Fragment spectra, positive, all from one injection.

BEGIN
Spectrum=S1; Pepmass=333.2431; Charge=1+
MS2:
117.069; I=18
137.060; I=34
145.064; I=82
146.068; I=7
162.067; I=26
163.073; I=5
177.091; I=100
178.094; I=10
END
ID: [M+H-H2O]+, C21H34O4, O=C(CCc1ccc(O)c(OC)c1)CC(O)CCCCCCCCC, 10-Gingerol [level 2] Branching and double-bond position are not determined by this spectrum. RT = 439 s

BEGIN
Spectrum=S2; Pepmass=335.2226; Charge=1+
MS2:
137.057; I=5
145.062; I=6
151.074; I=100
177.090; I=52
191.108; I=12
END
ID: The ion is C20H31O4+. RT = 452 s

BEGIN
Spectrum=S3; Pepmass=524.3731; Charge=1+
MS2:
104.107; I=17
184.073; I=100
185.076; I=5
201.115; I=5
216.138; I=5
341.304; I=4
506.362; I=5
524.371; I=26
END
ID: Lipid: LPC 18:0 (C26H54NO7P, [M+H]+). The spectrum gives chain length, not branching or attachment site. RT = 458 s

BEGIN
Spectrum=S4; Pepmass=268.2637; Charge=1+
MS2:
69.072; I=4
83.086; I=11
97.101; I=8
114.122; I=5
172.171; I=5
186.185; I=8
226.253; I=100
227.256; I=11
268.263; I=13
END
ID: The ion is C17H34NO+. RT = 482 s.
Candidates for C17H33NO [M+H]+, with the chance of each: CCCCC=CCCCCCCCCCNC(C)=O (in silico) (0.10); none of these (0.90)

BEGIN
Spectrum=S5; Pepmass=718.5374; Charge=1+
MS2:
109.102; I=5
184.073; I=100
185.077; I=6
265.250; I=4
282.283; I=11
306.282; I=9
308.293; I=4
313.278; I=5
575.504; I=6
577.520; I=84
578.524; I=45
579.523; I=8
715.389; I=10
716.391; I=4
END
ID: The ion is C39H77NO8P+. RT = 498 s

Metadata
Source given for the study: food metagenome
Mass spectrometer: maXis
This injection: food category: food_source_plant; material: Other_vegetables_spices_mix_NFS; method: C18 reverse phase UHPLC, ESI positive, Bruker maXis impact HD; setting: solid material, frozen; extract: ethanol-water (19:1)
Title: GFOP - Food - Beverage - Data set 1
